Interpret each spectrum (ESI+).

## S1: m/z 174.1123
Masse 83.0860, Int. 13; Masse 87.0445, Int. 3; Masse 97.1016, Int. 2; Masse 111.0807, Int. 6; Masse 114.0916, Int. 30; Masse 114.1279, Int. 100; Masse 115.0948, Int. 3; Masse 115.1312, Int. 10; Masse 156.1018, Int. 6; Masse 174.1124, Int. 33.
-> Likely formula C8H15NO3 ([M+H]+, ion C8H16NO3+). It comes off at 2.3 min.
Peak formulas, by exact mass: 174.1124 C8H16NO3+ (precursor); 156.1018 C8H14NO2+ (H2O lost); 114.0916 C6H12NO+ (C2H4O2 lost); 111.0807 C7H11O+ (CH5NO2 lost); 83.0860 C6H11+ (C2H5NO3 lost)

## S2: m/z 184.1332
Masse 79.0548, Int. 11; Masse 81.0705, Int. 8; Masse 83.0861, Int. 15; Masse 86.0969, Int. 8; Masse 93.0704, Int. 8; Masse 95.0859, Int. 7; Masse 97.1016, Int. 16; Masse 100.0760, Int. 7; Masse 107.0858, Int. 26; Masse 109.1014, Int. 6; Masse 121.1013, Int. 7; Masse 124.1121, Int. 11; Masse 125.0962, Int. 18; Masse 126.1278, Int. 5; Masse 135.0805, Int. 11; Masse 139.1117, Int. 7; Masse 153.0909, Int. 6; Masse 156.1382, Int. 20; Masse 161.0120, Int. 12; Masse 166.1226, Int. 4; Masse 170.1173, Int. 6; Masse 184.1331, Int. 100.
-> The ion is C10H18NO2+. It comes off at 2.3 min.
Peak formulas, by exact mass: 184.1331 C10H18NO2+ (precursor); 170.1173 C9H16NO2+ (CH2 lost); 166.1226 C10H16NO+ (H2O lost); 156.1382 C9H18NO+ (CO lost); 153.0909 C9H13O2+ (CH5N lost); 139.1117 C9H15O+ (CH3NO lost); 135.0805 C9H11O+ (CH7NO lost); 126.1278 C8H16N+ (C2H2O2 lost); 125.0962 C8H13O+ (C2H5NO lost); 124.1121 C8H14N+ (C2H4O2 lost); 109.1014 C8H13+ (C2H5NO2 lost); 107.0858 C8H11+ (C2H7NO2 lost); 100.0760 C5H10NO+ (C5H8O lost); 97.1016 C7H13+ (C3H5NO2 lost); 95.0859 C7H11+ (C3H7NO2 lost); 93.0704 C7H9+ (C3H9NO2 lost); 86.0969 C5H12N+ (C5H6O2 lost); 83.0861 C6H11+; 81.0705 C6H9+; 79.0548 C6H7+

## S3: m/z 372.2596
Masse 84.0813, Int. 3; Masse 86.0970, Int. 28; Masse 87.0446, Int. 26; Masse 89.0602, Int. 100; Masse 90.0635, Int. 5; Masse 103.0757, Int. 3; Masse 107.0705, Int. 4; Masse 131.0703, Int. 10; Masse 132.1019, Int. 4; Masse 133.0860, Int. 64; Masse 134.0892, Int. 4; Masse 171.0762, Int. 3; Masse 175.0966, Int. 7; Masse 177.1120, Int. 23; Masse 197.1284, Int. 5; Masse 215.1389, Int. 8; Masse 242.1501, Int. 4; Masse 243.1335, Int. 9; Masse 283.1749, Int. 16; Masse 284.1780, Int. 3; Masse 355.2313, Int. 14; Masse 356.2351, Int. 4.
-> The ion is C16H38NO8+. Likely class: Organooxygen compounds. It comes off at 2.3 min.
Peak formulas, by exact mass: 283.1749 C12H27O7+ (C4H11NO lost); 177.1120 C8H17O4+; 175.0966 C8H15O4+; 133.0860 C6H13O3+; 131.0703 C6H11O3+; 89.0602 C4H9O2+; 87.0446 C4H7O2+

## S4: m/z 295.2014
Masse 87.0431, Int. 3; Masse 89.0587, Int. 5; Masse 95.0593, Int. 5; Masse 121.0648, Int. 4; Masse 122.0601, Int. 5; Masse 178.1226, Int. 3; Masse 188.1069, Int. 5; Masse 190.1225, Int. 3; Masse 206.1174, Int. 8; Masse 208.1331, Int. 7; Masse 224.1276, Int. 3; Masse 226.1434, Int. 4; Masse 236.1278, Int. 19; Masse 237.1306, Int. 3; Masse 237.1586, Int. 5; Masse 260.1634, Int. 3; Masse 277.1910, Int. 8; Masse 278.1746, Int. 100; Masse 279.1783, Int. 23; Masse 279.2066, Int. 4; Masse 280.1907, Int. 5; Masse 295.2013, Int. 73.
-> The ion is C16H27N2O3+. It comes off at 2.3 min.
Peak formulas, by exact mass: 295.2013 C16H27N2O3+ (precursor); 278.1746 C16H24NO3+ (NH3 lost); 277.1910 C16H25N2O2+ (H2O lost); 236.1278 C13H18NO3+ (C3H9N lost); 208.1331 C12H18NO2+ (C4H9NO lost); 206.1174 C12H16NO2+ (C4H11NO lost); 122.0601 C7H8NO+; 121.0648 C8H9O+

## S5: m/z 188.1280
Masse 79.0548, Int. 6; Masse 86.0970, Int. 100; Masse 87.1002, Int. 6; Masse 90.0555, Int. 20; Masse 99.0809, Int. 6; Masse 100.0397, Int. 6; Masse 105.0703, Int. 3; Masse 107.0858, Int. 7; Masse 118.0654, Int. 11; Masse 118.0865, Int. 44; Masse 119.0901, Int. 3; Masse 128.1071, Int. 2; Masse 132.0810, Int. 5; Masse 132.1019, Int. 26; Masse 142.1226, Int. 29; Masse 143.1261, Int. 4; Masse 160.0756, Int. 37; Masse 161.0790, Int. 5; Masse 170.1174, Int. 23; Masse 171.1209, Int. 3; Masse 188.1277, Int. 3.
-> Likely formula C9H17NO3 ([M+H]+, ion C9H18NO3+). Likely class: Carboxylic acids and derivatives. It comes off at 2.4 min.
Peak formulas, by exact mass: 188.1277 C9H18NO3+ (precursor); 170.1174 C9H16NO2+ (H2O lost); 142.1226 C8H16NO+ (CH2O2 lost); 132.1019 C6H14NO2+ (C3H4O lost); 118.0865 C5H12NO2+ (C4H6O lost); 118.0654 C8H8N+ (CH10O3 lost); 107.0858 C8H11+ (CH7NO3 lost); 100.0397 C4H6NO2+ (C5H12O lost); 99.0809 C6H11O+ (C3H7NO2 lost); 90.0555 C3H8NO2+ (C6H10O lost); 86.0970 C5H12N+; 79.0548 C6H7+

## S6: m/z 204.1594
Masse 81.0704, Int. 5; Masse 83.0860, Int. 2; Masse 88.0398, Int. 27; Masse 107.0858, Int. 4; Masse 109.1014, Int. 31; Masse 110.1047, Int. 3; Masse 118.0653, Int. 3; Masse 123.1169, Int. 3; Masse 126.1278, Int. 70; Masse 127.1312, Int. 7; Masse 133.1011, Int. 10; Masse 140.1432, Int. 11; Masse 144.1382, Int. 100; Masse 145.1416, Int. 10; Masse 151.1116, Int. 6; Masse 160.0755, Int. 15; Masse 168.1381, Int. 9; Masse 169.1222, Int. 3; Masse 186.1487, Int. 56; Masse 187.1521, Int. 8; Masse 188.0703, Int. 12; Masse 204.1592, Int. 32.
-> Likely formula C10H21NO3 ([M+H]+, ion C10H22NO3+). Likely class: Carboxylic acids and derivatives. It comes off at 2.4 min.
Peak formulas, by exact mass: 204.1592 C10H22NO3+ (precursor); 186.1487 C10H20NO2+ (H2O lost); 168.1381 C10H18NO+ (2 H2O lost); 151.1116 C10H15O+ (2 H2O + NH3 lost); 144.1382 C8H18NO+ (C2H4O2 lost); 140.1432 C9H18N+ (CH2O2 + H2O lost); 133.1011 C10H13+ (H9NO3 lost); 126.1278 C8H16N+ (C2H6O3 lost); 109.1014 C8H13+ (C2H9NO3 lost); 107.0858 C8H11+ (C2H11NO3 lost); 88.0398 C3H6NO2+; 81.0704 C6H9+
Chance of each structure for C10H21NO3 [M+H]+: 0.08 CCCCCCC(O)C(N)CC(=O)O (in silico); 0.07 CCCCCC(O)CC(N)CC(=O)O (in silico); 0.85 other

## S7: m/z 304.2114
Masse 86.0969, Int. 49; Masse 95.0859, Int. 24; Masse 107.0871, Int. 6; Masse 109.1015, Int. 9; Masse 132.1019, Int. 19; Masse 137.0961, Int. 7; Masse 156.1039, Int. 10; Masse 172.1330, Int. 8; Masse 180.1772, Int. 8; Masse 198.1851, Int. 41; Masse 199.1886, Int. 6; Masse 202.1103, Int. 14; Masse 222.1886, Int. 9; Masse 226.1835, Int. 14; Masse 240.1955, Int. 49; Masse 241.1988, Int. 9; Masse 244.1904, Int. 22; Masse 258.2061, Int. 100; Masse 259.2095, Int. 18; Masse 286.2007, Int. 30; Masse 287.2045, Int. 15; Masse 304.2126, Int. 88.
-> Likely formula C15H29NO5 ([M+H]+, ion C15H30NO5+). Likely class: Carboxylic acids and derivatives. It comes off at 2.4 min.
Peak formulas, by exact mass: 304.2126 C15H30NO5+ (precursor); 286.2007 C15H28NO4+ (H2O lost); 258.2061 C14H28NO3+ (CH2O2 lost); 244.1904 C13H26NO3+ (C2H4O2 lost); 240.1955 C14H26NO2+ (CH2O2 + H2O lost); 198.1851 C12H24NO+; 172.1330 C9H18NO2+; 137.0961 C9H13O+; 132.1019 C6H14NO2+; 109.1015 C8H13+; 95.0859 C7H11+; 86.0969 C5H12N+

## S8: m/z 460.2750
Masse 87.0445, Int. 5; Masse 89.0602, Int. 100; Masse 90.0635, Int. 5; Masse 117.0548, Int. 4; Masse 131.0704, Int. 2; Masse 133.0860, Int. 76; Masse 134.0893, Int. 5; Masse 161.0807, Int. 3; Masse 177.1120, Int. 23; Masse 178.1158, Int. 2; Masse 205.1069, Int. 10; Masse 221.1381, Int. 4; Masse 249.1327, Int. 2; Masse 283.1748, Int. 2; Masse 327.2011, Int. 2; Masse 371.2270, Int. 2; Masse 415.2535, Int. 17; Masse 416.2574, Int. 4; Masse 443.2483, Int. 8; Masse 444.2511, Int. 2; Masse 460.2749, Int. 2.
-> Likely formula C19H38O11 ([M+NH4]+, ion C19H42NO11+). Likely class: Carboxylic acids and derivatives. It comes off at 2.4 min.
Peak formulas, by exact mass: 460.2749 C19H42NO11+ (precursor); 443.2483 C19H39O11+ (NH3 lost); 415.2535 C18H39O10+ (CH3NO lost); 205.1069 C9H17O5+; 177.1120 C8H17O4+; 133.0860 C6H13O3+; 89.0602 C4H9O2+; 87.0445 C4H7O2+
Chance of each structure for C19H38O11 [M+NH4]+: 0.18 O=COCCOCCOCCOCCOCCOCCOCCOCCOCCO (in silico); 0.12 O=C(O)CCOCCOCCOCCOCCOCCOCCOCCOCCO; 0.70 other

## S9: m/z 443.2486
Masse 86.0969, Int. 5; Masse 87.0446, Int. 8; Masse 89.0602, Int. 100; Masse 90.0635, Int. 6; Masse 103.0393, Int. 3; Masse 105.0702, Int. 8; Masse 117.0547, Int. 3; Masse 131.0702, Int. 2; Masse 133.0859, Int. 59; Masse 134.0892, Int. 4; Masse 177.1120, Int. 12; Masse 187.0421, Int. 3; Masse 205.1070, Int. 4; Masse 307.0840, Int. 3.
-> Likely formula C19H38O11 ([M+H]+, ion C19H39O11+). Likely class: Carboxylic acids and derivatives. It comes off at 2.4 min.
Peak formulas, by exact mass: 205.1070 C9H17O5+; 177.1120 C8H17O4+; 133.0859 C6H13O3+; 105.0702 C8H9+; 89.0602 C4H9O2+; 87.0446 C4H7O2+
Chance of each structure for C19H38O11 [M+H]+: 0.17 O=C(O)CCOCCOCCOCCOCCOCCOCCOCCOCCO; 0.14 O=COCCOCCOCCOCCOCCOCCOCCOCCOCCO (in silico); 0.03 COC(=O)COCCOCCOCCOCCOCCOCCOCCOCCO; 0.66 other

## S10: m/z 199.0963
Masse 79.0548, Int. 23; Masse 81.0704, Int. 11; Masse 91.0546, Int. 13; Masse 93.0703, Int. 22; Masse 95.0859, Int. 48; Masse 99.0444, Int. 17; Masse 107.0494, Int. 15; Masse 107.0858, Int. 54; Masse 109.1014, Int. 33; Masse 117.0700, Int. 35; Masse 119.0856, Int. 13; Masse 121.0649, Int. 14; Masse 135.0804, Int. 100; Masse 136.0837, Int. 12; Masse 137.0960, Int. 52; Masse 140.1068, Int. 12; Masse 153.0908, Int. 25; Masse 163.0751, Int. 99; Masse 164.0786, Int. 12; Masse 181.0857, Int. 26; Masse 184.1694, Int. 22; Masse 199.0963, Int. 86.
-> Likely formula C10H14O4 ([M+H]+, ion C10H15O4+). It comes off at 2.4 min.
Peak formulas, by exact mass: 199.0963 C10H15O4+ (precursor); 181.0857 C10H13O3+ (H2O lost); 163.0751 C10H11O2+ (2 H2O lost); 153.0908 C9H13O2+ (CH2O2 lost); 137.0960 C9H13O+ (CH2O3 lost); 135.0804 C9H11O+ (CH2O2 + H2O lost); 121.0649 C8H9O+ (C2H6O3 lost); 119.0856 C9H11+ (CH4O4 lost); 117.0700 C9H9+ (CH6O4 lost); 109.1014 C8H13+ (C2H2O4 lost); 107.0858 C8H11+ (C2H4O4 lost); 107.0494 C7H7O+ (C3H8O3 lost); 99.0444 C5H7O2+; 95.0859 C7H11+; 93.0703 C7H9+; 91.0546 C7H7+; 81.0704 C6H9+; 79.0548 C6H7+

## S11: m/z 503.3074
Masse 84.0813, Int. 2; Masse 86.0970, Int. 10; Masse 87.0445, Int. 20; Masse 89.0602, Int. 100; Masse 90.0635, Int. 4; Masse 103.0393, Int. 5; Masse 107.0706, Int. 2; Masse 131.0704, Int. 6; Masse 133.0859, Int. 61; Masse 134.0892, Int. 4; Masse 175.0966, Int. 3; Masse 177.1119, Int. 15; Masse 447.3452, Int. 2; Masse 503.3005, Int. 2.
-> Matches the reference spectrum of undecaethylene glycol. Formula C22H46O12, ion [M+H]+, structure OCCOCCOCCOCCOCCOCCOCCOCCOCCOCCOCCO. Compound class: Organic oxygen compounds > Organooxygen compounds. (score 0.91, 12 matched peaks). It comes off at 2.4 min.
Peak formulas, by exact mass: 177.1119 C8H17O4+; 175.0966 C8H15O4+; 133.0859 C6H13O3+; 131.0704 C6H11O3+; 107.0706 C4H11O3+; 89.0602 C4H9O2+; 87.0445 C4H7O2+

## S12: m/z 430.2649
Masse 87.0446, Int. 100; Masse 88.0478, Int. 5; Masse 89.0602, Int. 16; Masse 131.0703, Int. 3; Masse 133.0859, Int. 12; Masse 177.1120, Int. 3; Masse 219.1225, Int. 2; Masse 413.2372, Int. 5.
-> Likely formula C18H36O10 ([M+NH4]+, ion C18H40NO10+). It comes off at 2.4 min.
Peak formulas, by exact mass: 413.2372 C18H37O10+ (NH3 lost); 133.0859 C6H13O3+; 89.0602 C4H9O2+; 87.0446 C4H7O2+
Chance of each structure for C18H36O10 [M+NH4]+: 0.19 CC(=O)OCCOCCOCCOCCOCCOCCOCCOCCO (in silico); 0.04 OCCOCCOCCOC=COCCOCCOCCOCCOCCO; 0.77 other

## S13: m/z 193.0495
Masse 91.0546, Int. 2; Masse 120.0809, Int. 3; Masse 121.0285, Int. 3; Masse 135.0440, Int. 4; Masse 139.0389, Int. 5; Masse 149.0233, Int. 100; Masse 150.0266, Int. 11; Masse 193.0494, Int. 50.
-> The ion is C10H9O4+. It comes off at 2.5 min.
Peak formulas, by exact mass: 193.0494 C10H9O4+ (precursor); 149.0233 C8H5O3+ (C2H4O lost); 139.0389 C7H7O3+ (C3H2O lost)

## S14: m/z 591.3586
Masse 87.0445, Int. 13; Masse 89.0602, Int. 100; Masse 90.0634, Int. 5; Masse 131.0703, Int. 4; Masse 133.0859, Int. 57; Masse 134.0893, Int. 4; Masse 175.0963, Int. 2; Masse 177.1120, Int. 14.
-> Putatively HO-PEG13-OH (C26H54O14, [M+H]+): OCCOCCOCCOCCOCCOCCOCCOCCOCCOCCOCCOCCOCCO. It comes off at 2.5 min.
Peak formulas, by exact mass: 177.1120 C8H17O4+; 175.0963 C8H15O4+; 133.0859 C6H13O3+; 131.0703 C6H11O3+; 89.0602 C4H9O2+; 87.0445 C4H7O2+

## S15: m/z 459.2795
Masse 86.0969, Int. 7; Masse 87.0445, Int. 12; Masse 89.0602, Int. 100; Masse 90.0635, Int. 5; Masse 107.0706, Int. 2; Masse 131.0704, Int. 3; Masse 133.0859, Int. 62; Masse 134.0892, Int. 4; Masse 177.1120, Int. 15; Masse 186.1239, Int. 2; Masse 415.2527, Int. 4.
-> Tentative: decaethylene glycol (C20H42O11, [M+H]+), OCCOCCOCCOCCOCCOCCOCCOCCOCCOCCO, or a close isomer. Compound class: Organic oxygen compounds / Organooxygen compounds. It comes off at 2.5 min.
Peak formulas, by exact mass: 415.2527 C18H39O10+ (C2H4O lost); 177.1120 C8H17O4+; 133.0859 C6H13O3+; 131.0704 C6H11O3+; 107.0706 C4H11O3+; 89.0602 C4H9O2+; 87.0445 C4H7O2+

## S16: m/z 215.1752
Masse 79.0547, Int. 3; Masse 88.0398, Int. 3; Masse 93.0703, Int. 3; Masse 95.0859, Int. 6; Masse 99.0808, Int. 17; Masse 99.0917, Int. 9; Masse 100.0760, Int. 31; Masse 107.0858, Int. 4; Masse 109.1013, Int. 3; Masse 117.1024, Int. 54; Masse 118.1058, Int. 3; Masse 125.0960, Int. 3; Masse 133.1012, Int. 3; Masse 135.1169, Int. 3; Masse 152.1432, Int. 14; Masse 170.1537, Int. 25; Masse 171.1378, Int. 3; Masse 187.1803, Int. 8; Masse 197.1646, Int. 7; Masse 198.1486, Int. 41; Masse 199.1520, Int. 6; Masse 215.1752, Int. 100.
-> The ion is C11H23N2O2+. It comes off at 2.5 min.
Peak formulas, by exact mass: 215.1752 C11H23N2O2+ (precursor); 198.1486 C11H20NO2+ (NH3 lost); 197.1646 C11H21N2O+ (H2O lost); 187.1803 C10H23N2O+ (CO lost); 171.1378 C10H19O2+ (CH4N2 lost); 170.1537 C10H20NO+ (CH3NO lost); 152.1432 C10H18N+ (CH5NO2 lost); 135.1169 C10H15+ (CH8N2O2 lost); 133.1012 C10H13+ (CH10N2O2 lost); 125.0960 C8H13O+ (C3H10N2O lost); 117.1024 C5H13N2O+ (C6H10O lost); 109.1013 C8H13+; 107.0858 C8H11+; 100.0760 C5H10NO+; 99.0917 C5H11N2+; 99.0808 C6H11O+; 95.0859 C7H11+; 93.0703 C7H9+; 88.0398 C3H6NO2+; 79.0547 C6H7+

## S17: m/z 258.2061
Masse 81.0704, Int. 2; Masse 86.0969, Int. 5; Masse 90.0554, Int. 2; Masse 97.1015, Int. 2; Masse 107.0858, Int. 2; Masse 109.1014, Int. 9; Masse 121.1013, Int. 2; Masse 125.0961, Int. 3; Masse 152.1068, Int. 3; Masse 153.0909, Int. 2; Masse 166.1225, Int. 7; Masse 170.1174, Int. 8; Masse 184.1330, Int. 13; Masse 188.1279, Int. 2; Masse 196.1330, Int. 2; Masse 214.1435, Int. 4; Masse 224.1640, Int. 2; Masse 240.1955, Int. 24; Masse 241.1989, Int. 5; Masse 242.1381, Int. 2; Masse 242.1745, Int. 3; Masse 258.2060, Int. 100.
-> Likely formula C14H27NO3 ([M+H]+, ion C14H28NO3+). It comes off at 2.5 min.
Peak formulas, by exact mass: 258.2060 C14H28NO3+ (precursor); 242.1745 C13H24NO3+ (CH4 lost); 240.1955 C14H26NO2+ (H2O lost); 224.1640 C13H22NO2+ (CH6O lost); 214.1435 C11H20NO3+ (C3H8 lost); 196.1330 C11H18NO2+ (C3H10O lost); 188.1279 C9H18NO3+ (C5H10 lost); 184.1330 C10H18NO2+ (C4H10O lost); 170.1174 C9H16NO2+ (C5H12O lost); 125.0961 C8H13O+; 109.1014 C8H13+; 107.0858 C8H11+; 97.1015 C7H13+; 90.0554 C3H8NO2+; 86.0969 C5H12N+; 81.0704 C6H9+

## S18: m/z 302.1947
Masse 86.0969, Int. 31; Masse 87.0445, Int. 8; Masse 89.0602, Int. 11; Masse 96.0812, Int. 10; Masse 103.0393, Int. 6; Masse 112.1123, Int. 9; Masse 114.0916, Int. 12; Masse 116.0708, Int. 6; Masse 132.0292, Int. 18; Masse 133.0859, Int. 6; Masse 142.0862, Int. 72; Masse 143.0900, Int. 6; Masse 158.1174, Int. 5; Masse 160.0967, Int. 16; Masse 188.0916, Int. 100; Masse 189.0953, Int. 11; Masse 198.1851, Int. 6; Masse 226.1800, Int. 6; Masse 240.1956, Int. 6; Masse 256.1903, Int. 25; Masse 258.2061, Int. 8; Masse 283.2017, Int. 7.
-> Likely formula C15H27NO5 ([M+H]+, ion C15H28NO5+). Likely class: Carboxylic acids and derivatives. It comes off at 2.5 min.
Peak formulas, by exact mass: 258.2061 C14H28NO3+ (CO2 lost); 256.1903 C14H26NO3+ (CH2O2 lost); 240.1956 C14H26NO2+ (CH2O3 lost); 226.1800 C13H24NO2+ (C2H4O3 lost); 198.1851 C12H24NO+; 188.0916 C8H14NO4+; 160.0967 C7H14NO3+; 158.1174 C8H16NO2+; 142.0862 C7H12NO2+; 133.0859 C6H13O3+; 132.0292 C4H6NO4+; 116.0708 C5H10NO2+; 114.0916 C6H12NO+; 112.1123 C7H14N+; 103.0393 C4H7O3+; 96.0812 C6H10N+; 89.0602 C4H9O2+; 87.0445 C4H7O2+; 86.0969 C5H12N+

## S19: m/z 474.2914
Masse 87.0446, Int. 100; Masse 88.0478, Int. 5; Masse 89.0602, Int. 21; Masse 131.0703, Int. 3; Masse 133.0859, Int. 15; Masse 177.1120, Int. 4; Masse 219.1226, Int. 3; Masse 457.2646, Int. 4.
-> Likely formula C20H40O11 ([M+NH4]+, ion C20H44NO11+). Likely class: Organooxygen compounds. It comes off at 2.5 min.
Peak formulas, by exact mass: 177.1120 C8H17O4+; 133.0859 C6H13O3+; 89.0602 C4H9O2+; 87.0446 C4H7O2+
Chance of each structure for C20H40O11 [M+NH4]+: 0.23 CC(=O)OCCOCCOCCOCCOCCOCCOCCOCCOCCO (in silico); 0.77 other

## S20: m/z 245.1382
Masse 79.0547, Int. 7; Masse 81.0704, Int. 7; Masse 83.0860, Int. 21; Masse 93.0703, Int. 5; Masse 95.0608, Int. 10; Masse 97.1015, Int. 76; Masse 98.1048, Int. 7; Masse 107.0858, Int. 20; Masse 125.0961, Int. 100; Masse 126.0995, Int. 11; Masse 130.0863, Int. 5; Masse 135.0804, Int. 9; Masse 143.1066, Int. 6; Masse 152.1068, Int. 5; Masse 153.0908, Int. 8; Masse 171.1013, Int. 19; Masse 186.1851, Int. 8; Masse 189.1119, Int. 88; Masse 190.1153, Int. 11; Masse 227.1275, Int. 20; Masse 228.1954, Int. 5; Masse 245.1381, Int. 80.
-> The ion is C12H21O5+. It comes off at 2.5 min.
Peak formulas, by exact mass: 245.1381 C12H21O5+ (precursor); 227.1275 C12H19O4+ (H2O lost); 189.1119 C9H17O4+ (C3H4O lost); 171.1013 C9H15O3+ (C3H6O2 lost); 153.0908 C9H13O2+ (C3H8O3 lost); 143.1066 C8H15O2+; 135.0804 C9H11O+; 125.0961 C8H13O+; 107.0858 C8H11+; 97.1015 C7H13+; 93.0703 C7H9+; 83.0860 C6H11+; 81.0704 C6H9+; 79.0547 C6H7+

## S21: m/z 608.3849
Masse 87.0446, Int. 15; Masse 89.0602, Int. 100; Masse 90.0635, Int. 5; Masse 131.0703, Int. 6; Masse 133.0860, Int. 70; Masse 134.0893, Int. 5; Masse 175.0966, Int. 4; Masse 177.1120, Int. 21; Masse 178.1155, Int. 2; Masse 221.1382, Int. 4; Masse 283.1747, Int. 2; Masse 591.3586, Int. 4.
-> Tentative: HO-PEG13-OH (C26H54O14, [M+NH4]+), OCCOCCOCCOCCOCCOCCOCCOCCOCCOCCOCCOCCOCCO, or a close isomer. It comes off at 2.5 min.
Peak formulas, by exact mass: 221.1382 C10H21O5+; 177.1120 C8H17O4+; 133.0860 C6H13O3+; 89.0602 C4H9O2+; 87.0446 C4H7O2+

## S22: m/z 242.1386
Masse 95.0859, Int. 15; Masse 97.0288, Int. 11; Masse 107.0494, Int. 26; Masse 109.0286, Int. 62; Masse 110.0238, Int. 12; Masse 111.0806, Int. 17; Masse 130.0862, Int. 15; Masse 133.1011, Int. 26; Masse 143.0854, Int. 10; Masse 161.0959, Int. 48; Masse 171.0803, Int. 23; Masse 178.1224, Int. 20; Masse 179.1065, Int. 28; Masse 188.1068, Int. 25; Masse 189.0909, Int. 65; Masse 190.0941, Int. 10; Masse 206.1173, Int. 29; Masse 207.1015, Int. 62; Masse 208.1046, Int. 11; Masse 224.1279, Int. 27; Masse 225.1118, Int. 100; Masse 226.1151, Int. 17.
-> The ion is C12H20NO4+. It comes off at 2.5 min.
Peak formulas, by exact mass: 225.1118 C12H17O4+ (NH3 lost); 224.1279 C12H18NO3+ (H2O lost); 207.1015 C12H15O3+ (H2O + NH3 lost); 206.1173 C12H16NO2+ (2 H2O lost); 189.0909 C12H13O2+ (2 H2O + NH3 lost); 188.1068 C12H14NO+ (3 H2O lost); 179.1065 C11H15O2+ (CH5NO2 lost); 178.1224 C11H16NO+ (CH2O2 + H2O lost); 171.0803 C12H11O+ (H9NO3 lost); 161.0959 C11H13O+ (CH7NO3 lost); 143.0854 C11H11+ (CH9NO4 lost); 133.1011 C10H13+; 130.0862 C6H12NO2+; 111.0806 C7H11O+; 110.0238 C5H4NO2+; 109.0286 C6H5O2+; 107.0494 C7H7O+; 97.0288 C5H5O2+; 95.0859 C7H11+

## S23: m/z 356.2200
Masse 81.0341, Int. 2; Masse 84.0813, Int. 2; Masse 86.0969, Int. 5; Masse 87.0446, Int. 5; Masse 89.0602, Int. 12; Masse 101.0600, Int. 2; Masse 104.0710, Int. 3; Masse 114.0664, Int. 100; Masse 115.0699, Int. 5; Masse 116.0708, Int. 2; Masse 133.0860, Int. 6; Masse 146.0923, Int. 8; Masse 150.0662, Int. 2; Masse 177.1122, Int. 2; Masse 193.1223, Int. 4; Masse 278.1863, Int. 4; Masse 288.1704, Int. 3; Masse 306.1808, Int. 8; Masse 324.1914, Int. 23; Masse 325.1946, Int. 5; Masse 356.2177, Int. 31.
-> The ion is C17H30N3O5+. It comes off at 2.6 min.
Peak formulas, by exact mass: 356.2177 C17H30N3O5+ (precursor); 324.1914 C16H26N3O4+ (CH4O lost); 306.1808 C16H24N3O3+ (CH6O2 lost); 146.0923 C5H12N3O2+; 114.0664 C4H8N3O+; 87.0446 C4H7O2+; 86.0969 C5H12N+

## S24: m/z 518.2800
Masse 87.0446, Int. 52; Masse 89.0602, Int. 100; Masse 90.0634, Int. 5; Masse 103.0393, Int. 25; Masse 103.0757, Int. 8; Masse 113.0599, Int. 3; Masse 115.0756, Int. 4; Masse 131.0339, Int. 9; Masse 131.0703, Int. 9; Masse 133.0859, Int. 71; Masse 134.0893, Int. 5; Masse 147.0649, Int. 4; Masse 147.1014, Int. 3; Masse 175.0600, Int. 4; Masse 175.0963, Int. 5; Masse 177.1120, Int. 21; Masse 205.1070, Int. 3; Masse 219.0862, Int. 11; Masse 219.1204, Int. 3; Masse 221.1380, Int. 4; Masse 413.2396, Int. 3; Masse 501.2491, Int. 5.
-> Likely formula C21H40O13 ([M+NH4]+, ion C21H44NO13+). It comes off at 2.6 min.
Peak formulas, by exact mass: 219.0862 C9H15O6+; 177.1120 C8H17O4+; 175.0963 C8H15O4+; 175.0600 C7H11O5+; 133.0859 C6H13O3+; 131.0703 C6H11O3+; 131.0339 C5H7O4+; 103.0757 C5H11O2+; 103.0393 C4H7O3+; 89.0602 C4H9O2+; 87.0446 C4H7O2+

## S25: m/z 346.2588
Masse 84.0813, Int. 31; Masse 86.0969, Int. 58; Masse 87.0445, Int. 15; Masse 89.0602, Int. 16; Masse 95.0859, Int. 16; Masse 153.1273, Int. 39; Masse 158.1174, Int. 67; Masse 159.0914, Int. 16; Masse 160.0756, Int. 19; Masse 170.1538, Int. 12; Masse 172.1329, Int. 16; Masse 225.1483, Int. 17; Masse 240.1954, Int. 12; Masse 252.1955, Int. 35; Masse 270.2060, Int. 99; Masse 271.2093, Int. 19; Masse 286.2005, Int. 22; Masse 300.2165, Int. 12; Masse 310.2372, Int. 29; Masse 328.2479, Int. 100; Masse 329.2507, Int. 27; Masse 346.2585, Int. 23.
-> Likely formula C18H35NO5 ([M+H]+, ion C18H36NO5+). It comes off at 2.6 min.
Peak formulas, by exact mass: 346.2585 C18H36NO5+ (precursor); 328.2479 C18H34NO4+ (H2O lost); 310.2372 C18H32NO3+ (2 H2O lost); 300.2165 C16H30NO4+ (C2H6O lost); 286.2005 C15H28NO4+ (C3H8O lost); 270.2060 C15H28NO3+ (C3H8O2 lost); 252.1955 C15H26NO2+ (C3H10O3 lost); 240.1954 C14H26NO2+; 172.1329 C9H18NO2+; 170.1538 C10H20NO+; 160.0756 C10H10NO+; 158.1174 C8H16NO2+; 153.1273 C10H17O+; 95.0859 C7H11+; 87.0445 C4H7O2+; 86.0969 C5H12N+; 84.0813 C5H10N+
Chance of each structure for C18H35NO5 [M+H]+: 0.06 CC1CCCC(C)(O)CCCN(C)C(C)C(O)C(C)(O)COC1=O; 0.03 CC1CNC(C)C(O)C(C)(O)COC(=O)C(C)CCCC(C)(O)C1; 0.03 CCC1OC(=O)C(C)CCCC(C)(O)CCCNC(C)C(O)C1O; 0.88 other

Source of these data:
Source: Homo sapiens
Instrument: Q Exactive
Preparation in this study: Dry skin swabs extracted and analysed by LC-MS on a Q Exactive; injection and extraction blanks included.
Run details: clinical group: post rupture; time: 18 days since placement; material: skin swab, left hip (dry swab)
Data set: Swabs from Forensics Body Decomposition Project
Accession: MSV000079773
